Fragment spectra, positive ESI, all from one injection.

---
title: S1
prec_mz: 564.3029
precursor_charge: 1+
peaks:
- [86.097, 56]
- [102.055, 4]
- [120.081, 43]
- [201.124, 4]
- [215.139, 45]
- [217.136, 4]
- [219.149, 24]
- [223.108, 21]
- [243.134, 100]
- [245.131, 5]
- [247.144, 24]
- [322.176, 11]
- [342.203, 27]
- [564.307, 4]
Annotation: C27H42N5O8+; most likely C27H41N5O8 as [M+H]+. No structure assigned. Likely class: Polypeptides. (p = 0.95). Retention 4.6 min.
Assigned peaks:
  86.097 C5H12N+
  120.081 C8H10N+
  215.139 C10H19N2O3+
  219.149 C13H19N2O+
  223.108 C11H15N2O3+
  243.134 C11H19N2O4+
  247.144 C14H19N2O2+
  322.176 C16H24N3O4+
  342.203 C16H28N3O5+
  564.307 C27H42N5O8+ (precursor)

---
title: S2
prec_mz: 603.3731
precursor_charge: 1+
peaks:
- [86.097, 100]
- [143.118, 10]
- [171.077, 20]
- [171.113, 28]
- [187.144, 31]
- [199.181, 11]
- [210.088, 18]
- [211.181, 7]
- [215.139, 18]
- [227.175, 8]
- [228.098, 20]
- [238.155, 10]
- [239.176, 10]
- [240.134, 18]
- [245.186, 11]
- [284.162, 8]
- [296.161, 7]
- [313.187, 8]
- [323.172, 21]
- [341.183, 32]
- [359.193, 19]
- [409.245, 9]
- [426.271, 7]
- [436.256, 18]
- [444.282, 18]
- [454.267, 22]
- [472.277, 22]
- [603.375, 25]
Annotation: C27H51N6O9+; most likely C27H50N6O9 as [M+H]+. No structure assigned. (p = 0.91). Retention 4.7 min.
Assigned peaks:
  86.097 C5H12N+
  143.118 C7H15N2O+
  171.077 C7H11N2O3+
  171.113 C8H15N2O2+
  187.144 C9H19N2O2+
  199.181 C11H23N2O+
  210.088 C9H12N3O3+
  211.181 C12H23N2O+
  215.139 C10H19N2O3+
  227.175 C12H23N2O2+
  228.098 C9H14N3O4+
  238.155 C12H20N3O2+
  239.176 C13H23N2O2+
  240.134 C11H18N3O3+
  245.186 C12H25N2O3+
  296.161 C14H22N3O4+
  341.183 C15H25N4O5+
  359.193 C15H27N4O6+
  436.256 C20H38NO9+
  444.282 C20H38N5O6+
  454.267 C21H36N5O6+
  472.277 C21H38N5O7+
  603.375 C27H51N6O9+ (precursor)

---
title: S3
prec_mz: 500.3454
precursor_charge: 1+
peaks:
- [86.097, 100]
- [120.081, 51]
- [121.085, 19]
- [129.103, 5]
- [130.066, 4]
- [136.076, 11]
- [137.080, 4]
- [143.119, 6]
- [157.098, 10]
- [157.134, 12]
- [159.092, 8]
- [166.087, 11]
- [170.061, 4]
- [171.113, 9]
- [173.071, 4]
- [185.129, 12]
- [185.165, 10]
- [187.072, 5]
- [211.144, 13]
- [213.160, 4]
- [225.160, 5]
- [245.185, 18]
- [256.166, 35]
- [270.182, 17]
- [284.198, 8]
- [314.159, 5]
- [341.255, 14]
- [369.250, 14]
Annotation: C24H46N5O6+; most likely C24H45N5O6 as [M+H]+. No structure assigned. (p = 0.97). Retention 4.9 min.
Assigned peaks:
  86.097 C5H12N+
  120.081 C8H10N+
  129.103 C6H13N2O+
  130.066 C9H8N+
  136.076 C8H10NO+
  143.119 C7H15N2O+
  157.098 C7H13N2O2+
  157.134 C8H17N2O+
  159.092 C10H11N2+
  166.087 C9H12NO2+
  170.061 C11H8NO+
  171.113 C8H15N2O2+
  173.071 C10H9N2O+
  185.129 C9H17N2O2+
  185.165 C10H21N2O+
  187.072 C7H11N2O4+
  211.144 C11H19N2O2+
  213.160 C11H21N2O2+
  225.160 C12H21N2O2+
  256.166 C12H22N3O3+
  270.182 C13H24N3O3+
  284.198 C14H26N3O3+
  341.255 C17H33N4O3+
  369.250 C18H33N4O4+

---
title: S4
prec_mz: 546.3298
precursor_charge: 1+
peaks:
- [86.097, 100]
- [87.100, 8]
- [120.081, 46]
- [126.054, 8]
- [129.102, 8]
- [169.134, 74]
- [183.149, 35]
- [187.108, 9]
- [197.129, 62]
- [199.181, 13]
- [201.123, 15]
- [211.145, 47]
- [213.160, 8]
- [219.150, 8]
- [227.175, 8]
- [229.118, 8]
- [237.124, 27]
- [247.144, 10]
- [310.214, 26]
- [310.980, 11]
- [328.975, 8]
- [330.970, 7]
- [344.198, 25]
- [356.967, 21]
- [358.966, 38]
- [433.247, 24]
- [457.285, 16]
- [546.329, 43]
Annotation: C28H44N5O6+; most likely C28H43N5O6 as [M+H]+. No structure assigned. Likely class: Polypeptides. (p = 0.97). Retention 4.8 min.
Assigned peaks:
  86.097 C5H12N+
  120.081 C8H10N+
  126.054 C6H8NO2+
  129.102 C6H13N2O+
  169.134 C9H17N2O+
  183.149 C10H19N2O+
  187.108 C8H15N2O3+
  197.129 C10H17N2O2+
  199.181 C11H23N2O+
  201.123 C9H17N2O3+
  211.145 C11H19N2O2+
  213.160 C11H21N2O2+
  219.150 C13H19N2O+
  227.175 C12H23N2O2+
  229.118 C10H17N2O4+
  237.124 C12H17N2O3+
  247.144 C14H19N2O2+
  310.214 C16H28N3O3+
  344.198 C19H26N3O3+
  457.285 C28H35N5O+•
  546.329 C28H44N5O6+ (precursor)

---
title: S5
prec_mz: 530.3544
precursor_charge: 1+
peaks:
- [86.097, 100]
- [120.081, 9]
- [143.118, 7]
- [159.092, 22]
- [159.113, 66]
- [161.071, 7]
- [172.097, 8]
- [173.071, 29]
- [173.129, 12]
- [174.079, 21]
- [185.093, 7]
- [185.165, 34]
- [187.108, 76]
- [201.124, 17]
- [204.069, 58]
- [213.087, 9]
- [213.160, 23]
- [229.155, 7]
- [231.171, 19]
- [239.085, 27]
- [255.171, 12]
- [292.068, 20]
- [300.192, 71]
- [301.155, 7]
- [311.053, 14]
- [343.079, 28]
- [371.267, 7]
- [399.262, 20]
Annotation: C25H48N5O7+; most likely C25H47N5O7 as [M+H]+. No structure assigned. (p = 0.95). Retention 5.0 min.
Assigned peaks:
  86.097 C5H12N+
  120.081 C8H10N+
  143.118 C7H15N2O+
  159.092 C10H11N2+
  159.113 C7H15N2O2+
  161.071 C9H9N2O+
  172.097 C8H14NO3+
  173.071 C10H9N2O+
  173.129 C8H17N2O2+
  174.079 C10H10N2O+•
  185.093 C8H13N2O3+
  185.165 C10H21N2O+
  187.108 C8H15N2O3+
  201.124 C9H17N2O3+
  204.069 C14H8N2+•
  213.087 C9H13N2O4+
  213.160 C11H21N2O2+
  229.155 C11H21N2O3+
  231.171 C11H23N2O3+
  239.085 C19H11+
  255.171 C13H23N2O3+
  300.192 C14H26N3O4+

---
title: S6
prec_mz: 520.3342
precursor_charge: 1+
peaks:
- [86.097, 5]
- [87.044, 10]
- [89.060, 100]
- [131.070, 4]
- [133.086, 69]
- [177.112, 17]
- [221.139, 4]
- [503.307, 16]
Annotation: Composition C22H50NO12+; not identified further. Likely class: Organooxygen compounds. (p = 0.98). Retention 4.7 min.
Assigned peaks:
  87.044 C4H7O2+
  89.060 C4H9O2+
  133.086 C6H13O3+
  177.112 C8H17O4+
  503.307 C22H47O12+

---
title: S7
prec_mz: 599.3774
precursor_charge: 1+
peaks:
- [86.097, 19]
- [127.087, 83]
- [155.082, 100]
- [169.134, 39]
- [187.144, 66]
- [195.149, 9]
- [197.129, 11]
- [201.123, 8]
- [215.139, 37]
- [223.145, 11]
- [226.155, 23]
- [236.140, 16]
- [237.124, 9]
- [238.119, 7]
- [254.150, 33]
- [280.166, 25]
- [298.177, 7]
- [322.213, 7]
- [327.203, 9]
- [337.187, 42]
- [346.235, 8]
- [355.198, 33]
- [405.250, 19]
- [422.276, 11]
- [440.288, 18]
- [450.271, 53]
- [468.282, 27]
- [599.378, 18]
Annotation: C28H51N6O8+; most likely C28H50N6O8 as [M+H]+. No structure assigned. Likely class: Polypeptides. (p = 0.97). Retention 4.8 min.
Assigned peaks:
  86.097 C5H12N+
  127.087 C6H11N2O+
  155.082 C7H11N2O2+
  169.134 C9H17N2O+
  187.144 C9H19N2O2+
  195.149 C11H19N2O+
  197.129 C10H17N2O2+
  201.123 C9H17N2O3+
  215.139 C10H19N2O3+
  223.145 C12H19N2O2+
  226.155 C11H20N3O2+
  236.140 C12H18N3O2+
  237.124 C12H17N2O3+
  238.119 C11H16N3O3+
  254.150 C12H20N3O3+
  280.166 C14H22N3O3+
  298.177 C14H24N3O4+
  322.213 C17H28N3O3+
  327.203 C15H27N4O4+
  355.198 C16H27N4O5+
  440.288 C21H38N5O5+
  450.271 C22H36N5O5+
  468.282 C22H38N5O6+
  599.378 C28H51N6O8+ (precursor)

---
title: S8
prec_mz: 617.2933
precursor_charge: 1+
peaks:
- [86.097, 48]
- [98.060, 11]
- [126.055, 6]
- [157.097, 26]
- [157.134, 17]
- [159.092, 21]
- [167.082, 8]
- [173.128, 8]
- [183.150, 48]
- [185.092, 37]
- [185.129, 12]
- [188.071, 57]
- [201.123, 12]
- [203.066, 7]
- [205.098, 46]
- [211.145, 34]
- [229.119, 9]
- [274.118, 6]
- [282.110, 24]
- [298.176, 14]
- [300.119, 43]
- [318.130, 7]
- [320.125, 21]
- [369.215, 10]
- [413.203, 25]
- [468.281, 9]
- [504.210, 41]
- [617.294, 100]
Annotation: C29H41N6O9+; most likely C29H40N6O9 as [M+H]+. No structure assigned. Likely class: Polypeptides. (p = 0.91). Retention 4.6 min.
Chance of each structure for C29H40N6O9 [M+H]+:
  CC(C)CC(N)C(=O)N1CCCC1C(=O)NC(CO)C(=O)NC(CC(=O)O)C(=O)NC(Cc1c[nH]c2ccccc12)C(=O)O (in silico) 0.12
  CCC(C)C(N)C(=O)N1CCCC1C(=O)NC(CO)C(=O)NC(CC(=O)O)C(=O)NC(Cc1c[nH]c2ccccc12)C(=O)O (in silico) 0.04
  other 0.84
Assigned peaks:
  86.097 C5H12N+
  98.060 C5H8NO+
  126.055 C6H8NO2+
  157.097 C7H13N2O2+
  157.134 C8H17N2O+
  159.092 C10H11N2+
  167.082 C8H11N2O2+
  173.128 C8H17N2O2+
  183.150 C10H19N2O+
  185.092 C8H13N2O3+
  185.129 C9H17N2O2+
  188.071 C11H10NO2+
  201.123 C9H17N2O3+
  203.066 C7H11N2O5+
  205.098 C11H13N2O2+
  211.145 C11H19N2O2+
  274.118 C14H16N3O3+
  282.110 C12H16N3O5+
  298.176 C14H24N3O4+
  300.119 C12H18N3O6+
  318.130 C12H20N3O7+
  320.125 C15H18N3O5+
  413.203 C18H29N4O7+
  504.210 C23H30N5O8+
  617.294 C29H41N6O9+ (precursor)

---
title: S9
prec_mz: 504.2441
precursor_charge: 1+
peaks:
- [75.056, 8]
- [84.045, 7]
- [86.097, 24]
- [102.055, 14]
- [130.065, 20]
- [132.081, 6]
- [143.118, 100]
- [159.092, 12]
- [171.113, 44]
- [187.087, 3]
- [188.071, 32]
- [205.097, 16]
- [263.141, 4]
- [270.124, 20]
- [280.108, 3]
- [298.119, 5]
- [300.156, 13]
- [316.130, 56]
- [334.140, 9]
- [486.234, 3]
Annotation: C24H34N5O7+; most likely C24H33N5O7 as [M+H]+. No structure assigned. Likely class: Polypeptides. (p = 1.00). Retention 4.8 min.
Chance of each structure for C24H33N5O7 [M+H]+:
  CC(C)CC(NC(=O)CN)C(=O)NC(CCC(=O)O)C(=O)NC(Cc1c[nH]c2ccccc12)C(=O)O (in silico) 0.06
  CCC(C)C(NC(=O)CN)C(=O)NC(CCC(=O)O)C(=O)NC(Cc1c[nH]c2ccccc12)C(=O)O (in silico) 0.04
  other 0.90
Assigned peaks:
  75.056 C2H7N2O+
  84.045 C4H6NO+
  86.097 C5H12N+
  102.055 C4H8NO2+
  130.065 C9H8N+
  132.081 C9H10N+
  143.118 C7H15N2O+
  159.092 C10H11N2+
  171.113 C8H15N2O2+
  188.071 C11H10NO2+
  205.097 C11H13N2O2+
  270.124 C15H16N3O2+
  298.119 C16H16N3O3+
  300.156 C13H22N3O5+
  316.130 C16H18N3O4+
  334.140 C16H20N3O5+

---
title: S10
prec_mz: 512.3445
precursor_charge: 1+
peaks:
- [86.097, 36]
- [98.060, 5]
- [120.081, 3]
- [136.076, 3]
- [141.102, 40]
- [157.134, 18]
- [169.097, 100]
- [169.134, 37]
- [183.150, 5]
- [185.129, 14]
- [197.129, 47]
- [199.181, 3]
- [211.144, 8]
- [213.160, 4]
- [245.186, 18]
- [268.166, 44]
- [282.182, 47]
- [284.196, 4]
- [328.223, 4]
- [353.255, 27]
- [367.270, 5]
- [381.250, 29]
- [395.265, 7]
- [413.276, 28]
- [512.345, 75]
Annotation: C25H46N5O6+; most likely C25H45N5O6 as [M+H]+. No structure assigned. Likely class: Polypeptides. (p = 0.98). Retention 4.8 min.
Assigned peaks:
  86.097 C5H12N+
  98.060 C5H8NO+
  141.102 C7H13N2O+
  157.134 C8H17N2O+
  169.097 C8H13N2O2+
  169.134 C9H17N2O+
  183.150 C10H19N2O+
  185.129 C9H17N2O2+
  197.129 C10H17N2O2+
  211.144 C11H19N2O2+
  245.186 C12H25N2O3+
  268.166 C13H22N3O3+
  282.182 C14H24N3O3+
  328.223 C16H30N3O4+
  353.255 C18H33N4O3+
  367.270 C19H35N4O3+
  381.250 C19H33N4O4+
  395.265 C20H35N4O4+
  413.276 C20H37N4O5+
  512.345 C25H46N5O6+ (precursor)

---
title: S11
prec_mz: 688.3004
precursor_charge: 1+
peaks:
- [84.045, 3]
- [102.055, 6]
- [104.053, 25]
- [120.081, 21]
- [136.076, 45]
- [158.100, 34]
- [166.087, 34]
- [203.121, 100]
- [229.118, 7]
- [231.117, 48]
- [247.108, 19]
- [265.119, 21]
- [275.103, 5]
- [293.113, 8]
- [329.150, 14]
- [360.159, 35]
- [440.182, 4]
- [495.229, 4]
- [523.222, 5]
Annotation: C33H46N5O9S+; most likely C33H45N5O9S as [M+H]+. No structure assigned. Likely class: Carboxylic acids and derivatives. (p = 0.91). Retention 4.9 min.
Chance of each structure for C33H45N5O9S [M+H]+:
  CSCCC(N)C(=O)NC(C(=O)NC(CCC(=O)O)C(=O)NC(Cc1ccc(O)cc1)C(=O)NC(Cc1ccccc1)C(=O)O)C(C)C (in silico) 0.17
  other 0.83
Assigned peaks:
  102.055 C4H8NO2+
  104.053 C4H10NS+
  120.081 C8H10N+
  136.076 C8H10NO+
  158.100 C8H16NS+
  166.087 C9H12NO2+
  203.121 C9H19N2OS+
  229.118 C10H17N2O4+
  247.108 C13H15N2O3+
  265.119 C13H17N2O4+
  293.113 C14H17N2O5+

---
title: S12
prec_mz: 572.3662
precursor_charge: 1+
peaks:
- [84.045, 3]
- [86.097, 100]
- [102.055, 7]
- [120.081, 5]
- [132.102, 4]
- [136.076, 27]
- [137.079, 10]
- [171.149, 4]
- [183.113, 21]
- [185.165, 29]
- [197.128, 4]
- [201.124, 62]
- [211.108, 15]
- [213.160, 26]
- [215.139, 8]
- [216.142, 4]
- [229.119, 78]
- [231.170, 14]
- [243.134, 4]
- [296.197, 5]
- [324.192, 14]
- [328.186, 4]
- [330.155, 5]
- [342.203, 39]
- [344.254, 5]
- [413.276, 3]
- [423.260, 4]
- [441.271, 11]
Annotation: C27H50N5O8+; most likely C27H49N5O8 as [M+H]+. No structure assigned. (p = 0.99). Retention 4.9 min.
Assigned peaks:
  86.097 C5H12N+
  102.055 C4H8NO2+
  120.081 C8H10N+
  136.076 C8H10NO+
  171.149 C9H19N2O+
  183.113 C9H15N2O2+
  185.165 C10H21N2O+
  197.128 C10H17N2O2+
  201.124 C9H17N2O3+
  211.108 C10H15N2O3+
  213.160 C11H21N2O2+
  215.139 C10H19N2O3+
  229.119 C10H17N2O4+
  231.170 C11H23N2O3+
  243.134 C11H19N2O4+
  296.197 C15H26N3O3+
  324.192 C16H26N3O4+
  330.155 C15H24NO7+
  342.203 C16H28N3O5+
  344.254 C17H34N3O4+
  423.260 C21H35N4O5+
  441.271 C21H37N4O6+

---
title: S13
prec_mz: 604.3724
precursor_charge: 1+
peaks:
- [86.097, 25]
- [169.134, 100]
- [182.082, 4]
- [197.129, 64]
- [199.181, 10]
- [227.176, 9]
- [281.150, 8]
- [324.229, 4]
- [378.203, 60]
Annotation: C31H50N5O7+; most likely C31H49N5O7 as [M+H]+. No structure assigned. Likely class: Polypeptides. (p = 0.98). Retention 4.7 min.
Assigned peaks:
  86.097 C5H12N+
  169.134 C9H17N2O+
  197.129 C10H17N2O2+
  199.181 C11H23N2O+
  227.176 C12H23N2O2+
  281.150 C14H21N2O4+
  378.203 C19H28N3O5+

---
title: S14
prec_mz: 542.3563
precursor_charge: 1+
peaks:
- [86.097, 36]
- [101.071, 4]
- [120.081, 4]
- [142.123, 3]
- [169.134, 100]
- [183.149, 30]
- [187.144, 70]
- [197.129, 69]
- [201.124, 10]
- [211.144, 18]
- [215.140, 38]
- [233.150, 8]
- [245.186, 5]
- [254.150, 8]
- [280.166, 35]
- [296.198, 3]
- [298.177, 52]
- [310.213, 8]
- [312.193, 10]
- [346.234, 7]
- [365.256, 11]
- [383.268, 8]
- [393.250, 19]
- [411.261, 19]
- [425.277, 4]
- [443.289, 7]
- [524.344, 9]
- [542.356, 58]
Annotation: C26H48N5O7+; most likely C26H47N5O7 as [M+H]+. No structure assigned. (p = 0.94). Retention 4.7 min.
Assigned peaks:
  86.097 C5H12N+
  101.071 C4H9N2O+
  120.081 C8H10N+
  169.134 C9H17N2O+
  183.149 C10H19N2O+
  187.144 C9H19N2O2+
  197.129 C10H17N2O2+
  201.124 C9H17N2O3+
  211.144 C11H19N2O2+
  215.140 C10H19N2O3+
  233.150 C10H21N2O4+
  245.186 C12H25N2O3+
  254.150 C12H20N3O3+
  280.166 C14H22N3O3+
  298.177 C14H24N3O4+
  310.213 C16H28N3O3+
  312.193 C15H26N3O4+
  346.234 C16H32N3O5+
  365.256 C19H33N4O3+
  393.250 C20H33N4O4+
  411.261 C20H35N4O5+
  524.344 C26H46N5O6+
  542.356 C26H48N5O7+ (precursor)

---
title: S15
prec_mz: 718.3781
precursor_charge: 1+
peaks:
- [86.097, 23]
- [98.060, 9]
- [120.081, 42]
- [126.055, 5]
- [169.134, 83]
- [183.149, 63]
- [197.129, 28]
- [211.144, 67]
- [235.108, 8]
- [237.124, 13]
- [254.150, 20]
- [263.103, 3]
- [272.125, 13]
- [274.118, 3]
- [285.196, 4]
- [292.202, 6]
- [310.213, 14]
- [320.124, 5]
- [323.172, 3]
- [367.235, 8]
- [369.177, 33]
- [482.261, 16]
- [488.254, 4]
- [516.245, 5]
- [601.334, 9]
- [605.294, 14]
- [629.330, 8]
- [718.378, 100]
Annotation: C34H52N7O10+; most likely C34H51N7O10 as [M+H]+. No structure assigned. (p = 0.99). Retention 4.7 min.
Chance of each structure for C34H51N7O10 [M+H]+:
  CC(C)CC(N)C(=O)N1CCCC1C(=O)NC(C(=O)NCC(=O)NC(CC(=O)O)C(=O)NC(Cc1ccccc1)C(=O)NC(C)C(=O)O)C(C)C (in silico) 0.13
  other 0.87
Assigned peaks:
  86.097 C5H12N+
  98.060 C5H8NO+
  120.081 C8H10N+
  126.055 C6H8NO2+
  169.134 C9H17N2O+
  183.149 C10H19N2O+
  197.129 C10H17N2O2+
  211.144 C11H19N2O2+
  235.108 C12H15N2O3+
  237.124 C12H17N2O3+
  254.150 C12H20N3O3+
  272.125 C11H18N3O5+
  285.196 C18H25N2O+
  292.202 C16H26N3O2+
  310.213 C16H28N3O3+
  320.124 C15H18N3O5+
  367.235 C18H31N4O4+
  482.261 C22H36N5O7+
  516.245 C25H34N5O7+
  601.334 C30H45N6O7+
  605.294 C28H41N6O9+
  629.330 C31H45N6O8+
  718.378 C34H52N7O10+ (precursor)

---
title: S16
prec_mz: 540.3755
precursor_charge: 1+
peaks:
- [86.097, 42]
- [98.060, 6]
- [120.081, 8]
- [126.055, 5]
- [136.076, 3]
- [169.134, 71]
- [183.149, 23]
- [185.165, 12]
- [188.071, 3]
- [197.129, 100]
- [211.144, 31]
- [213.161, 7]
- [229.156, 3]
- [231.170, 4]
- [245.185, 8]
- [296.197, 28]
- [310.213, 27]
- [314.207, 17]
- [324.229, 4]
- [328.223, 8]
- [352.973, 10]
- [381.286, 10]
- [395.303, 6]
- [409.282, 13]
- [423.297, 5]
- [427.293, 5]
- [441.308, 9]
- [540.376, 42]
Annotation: C27H50N5O6+; most likely C27H49N5O6 as [M+H]+. No structure assigned. Likely class: Polypeptides. (p = 0.98). Retention 4.9 min.
Assigned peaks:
  86.097 C5H12N+
  98.060 C5H8NO+
  120.081 C8H10N+
  126.055 C6H8NO2+
  169.134 C9H17N2O+
  183.149 C10H19N2O+
  185.165 C10H21N2O+
  197.129 C10H17N2O2+
  211.144 C11H19N2O2+
  231.170 C11H23N2O3+
  296.197 C15H26N3O3+
  310.213 C16H28N3O3+
  314.207 C15H28N3O4+
  328.223 C16H30N3O4+
  381.286 C20H37N4O3+
  395.303 C21H39N4O3+
  409.282 C21H37N4O4+
  423.297 C22H39N4O4+
  427.293 C21H39N4O5+
  441.308 C22H41N4O5+
  540.376 C27H50N5O6+ (precursor)

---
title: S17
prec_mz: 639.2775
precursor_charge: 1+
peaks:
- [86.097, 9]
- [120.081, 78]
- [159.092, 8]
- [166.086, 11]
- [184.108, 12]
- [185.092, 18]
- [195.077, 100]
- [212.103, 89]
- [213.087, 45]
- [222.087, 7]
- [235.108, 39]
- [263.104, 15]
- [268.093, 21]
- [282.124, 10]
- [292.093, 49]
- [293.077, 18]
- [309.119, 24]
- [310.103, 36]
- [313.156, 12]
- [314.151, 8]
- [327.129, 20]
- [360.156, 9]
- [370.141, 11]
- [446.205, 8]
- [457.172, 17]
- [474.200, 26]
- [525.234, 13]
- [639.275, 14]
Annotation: C31H39N6O9+; most likely C31H38N6O9 as [M+H]+. No structure assigned. Likely class: Peptidomimetics. (p = 0.96). Retention 4.9 min.
Chance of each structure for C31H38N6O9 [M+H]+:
  NC(=O)CC(N)C(=O)N1CCCC1C(=O)NC(CC(=O)O)C(=O)NC(Cc1ccccc1)C(=O)NC(Cc1ccccc1)C(=O)O (in silico) 0.16
  other 0.84
Assigned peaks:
  86.097 C5H12N+
  120.081 C8H10N+
  159.092 C10H11N2+
  166.086 C9H12NO2+
  184.108 C8H14N3O2+
  185.092 C8H13N2O3+
  195.077 C9H11N2O3+
  212.103 C9H14N3O3+
  213.087 C9H13N2O4+
  222.087 C10H12N3O3+
  235.108 C12H15N2O3+
  268.093 C11H14N3O5+
  282.124 C16H16N3O2+
  292.093 C13H14N3O5+
  310.103 C13H16N3O6+
  313.156 C18H21N2O3+
  314.151 C17H20N3O3+
  327.129 C13H19N4O6+
  360.156 C18H22N3O5+
  370.141 C19H20N3O5+
  446.205 C21H28N5O6+
  457.172 C22H25N4O7+
  474.200 C22H28N5O7+
  525.234 C27H33N4O7+
  639.275 C31H39N6O9+ (precursor)

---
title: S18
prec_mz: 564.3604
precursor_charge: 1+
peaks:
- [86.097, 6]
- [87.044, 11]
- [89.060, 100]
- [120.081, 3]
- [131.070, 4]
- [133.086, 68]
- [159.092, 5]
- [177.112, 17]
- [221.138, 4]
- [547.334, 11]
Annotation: Composition C24H54NO13+; not identified further. Likely class: Organooxygen compounds. (p = 1.00). Retention 4.8 min.
Assigned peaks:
  87.044 C4H7O2+
  89.060 C4H9O2+
  133.086 C6H13O3+
  177.112 C8H17O4+
  547.334 C24H51O13+

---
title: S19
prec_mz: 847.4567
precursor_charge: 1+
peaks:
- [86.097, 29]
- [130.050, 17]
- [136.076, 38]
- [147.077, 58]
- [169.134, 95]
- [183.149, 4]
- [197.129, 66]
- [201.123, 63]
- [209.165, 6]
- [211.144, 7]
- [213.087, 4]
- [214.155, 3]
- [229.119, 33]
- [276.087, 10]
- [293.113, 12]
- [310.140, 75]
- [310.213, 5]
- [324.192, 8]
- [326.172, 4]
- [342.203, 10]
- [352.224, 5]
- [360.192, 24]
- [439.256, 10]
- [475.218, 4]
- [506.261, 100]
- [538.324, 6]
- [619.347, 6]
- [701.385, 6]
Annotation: C40H63N8O12+; most likely C40H62N8O12 as [M+H]+. No structure assigned. Likely class: Polypeptides. (p = 0.96). Retention 4.9 min.
Assigned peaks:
  86.097 C5H12N+
  130.050 C5H8NO3+
  136.076 C8H10NO+
  147.077 C5H11N2O3+
  169.134 C9H17N2O+
  197.129 C10H17N2O2+
  201.123 C9H17N2O3+
  209.165 C12H21N2O+
  211.144 C11H19N2O2+
  229.119 C10H17N2O4+
  293.113 C14H17N2O5+
  310.140 C14H20N3O5+
  310.213 C16H28N3O3+
  701.385 C30H53N8O11+

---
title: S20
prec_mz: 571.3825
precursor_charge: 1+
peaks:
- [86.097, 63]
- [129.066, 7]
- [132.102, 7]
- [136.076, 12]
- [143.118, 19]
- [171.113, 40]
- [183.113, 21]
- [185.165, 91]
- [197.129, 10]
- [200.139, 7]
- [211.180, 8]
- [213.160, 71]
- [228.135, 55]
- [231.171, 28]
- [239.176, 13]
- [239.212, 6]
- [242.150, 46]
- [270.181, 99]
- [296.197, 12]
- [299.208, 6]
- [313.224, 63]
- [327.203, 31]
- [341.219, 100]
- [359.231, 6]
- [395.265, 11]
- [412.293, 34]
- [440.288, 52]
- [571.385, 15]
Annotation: C27H51N6O7+; most likely C27H50N6O7 as [M+H]+. No structure assigned. (p = 0.99). Retention 4.8 min.
Assigned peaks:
  86.097 C5H12N+
  129.066 C5H9N2O2+
  132.102 C6H14NO2+
  136.076 C8H10NO+
  143.118 C7H15N2O+
  171.113 C8H15N2O2+
  183.113 C9H15N2O2+
  185.165 C10H21N2O+
  197.129 C10H17N2O2+
  200.139 C9H18N3O2+
  211.180 C12H23N2O+
  213.160 C11H21N2O2+
  228.135 C10H18N3O3+
  231.171 C11H23N2O3+
  239.176 C13H23N2O2+
  239.212 C14H27N2O+
  242.150 C11H20N3O3+
  270.181 C13H24N3O3+
  296.197 C15H26N3O3+
  299.208 C14H27N4O3+
  313.224 C15H29N4O3+
  327.203 C15H27N4O4+
  341.219 C16H29N4O4+
  395.265 C20H35N4O4+
  412.293 C20H38N5O4+
  440.288 C21H38N5O5+
  571.385 C27H51N6O7+ (precursor)

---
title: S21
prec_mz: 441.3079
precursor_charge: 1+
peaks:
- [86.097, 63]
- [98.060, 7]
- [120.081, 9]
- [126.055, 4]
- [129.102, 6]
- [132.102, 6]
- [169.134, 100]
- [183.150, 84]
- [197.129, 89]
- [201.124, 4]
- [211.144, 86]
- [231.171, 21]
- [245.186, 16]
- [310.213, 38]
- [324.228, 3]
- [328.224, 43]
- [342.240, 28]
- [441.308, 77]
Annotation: C22H41N4O5+; most likely C22H40N4O5 as [M+H]+. No structure assigned. (p = 0.98). Retention 4.8 min.
Assigned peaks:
  86.097 C5H12N+
  98.060 C5H8NO+
  120.081 C8H10N+
  129.102 C6H13N2O+
  132.102 C6H14NO2+
  169.134 C9H17N2O+
  183.150 C10H19N2O+
  197.129 C10H17N2O2+
  201.124 C9H17N2O3+
  211.144 C11H19N2O2+
  231.171 C11H23N2O3+
  245.186 C12H25N2O3+
  310.213 C16H28N3O3+
  328.224 C16H30N3O4+
  342.240 C17H32N3O4+
  441.308 C22H41N4O5+ (precursor)

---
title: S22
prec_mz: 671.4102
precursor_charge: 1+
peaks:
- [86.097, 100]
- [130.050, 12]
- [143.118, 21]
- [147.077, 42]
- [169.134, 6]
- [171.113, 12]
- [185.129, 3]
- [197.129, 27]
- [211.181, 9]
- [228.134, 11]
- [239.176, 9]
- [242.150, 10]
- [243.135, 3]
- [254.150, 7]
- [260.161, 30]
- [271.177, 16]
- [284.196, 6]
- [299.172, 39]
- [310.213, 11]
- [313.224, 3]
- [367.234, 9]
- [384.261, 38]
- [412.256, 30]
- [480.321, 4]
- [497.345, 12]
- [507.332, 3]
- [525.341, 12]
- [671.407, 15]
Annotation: C30H55N8O9+; most likely C30H54N8O9 as [M+H]+. No structure assigned. (p = 0.98). Retention 4.6 min.
Assigned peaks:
  86.097 C5H12N+
  130.050 C5H8NO3+
  143.118 C7H15N2O+
  147.077 C5H11N2O3+
  169.134 C9H17N2O+
  171.113 C8H15N2O2+
  197.129 C10H17N2O2+
  211.181 C12H23N2O+
  228.134 C10H18N3O3+
  239.176 C13H23N2O2+
  242.150 C11H20N3O3+
  254.150 C12H20N3O3+
  260.161 C11H22N3O4+
  271.177 C12H23N4O3+
  310.213 C16H28N3O3+
  525.341 C25H45N6O6+
  671.407 C30H55N8O9+ (precursor)

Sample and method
Sample origin: Escherichia coli
Instrument: Q Exactive
This injection: treatment: domoic acid; strain: Nissle; material: culture extract; method: chelomics with zinc
Data set: 01212021 Chelomics-versus-native-metabolomics benchmarking data
Tags: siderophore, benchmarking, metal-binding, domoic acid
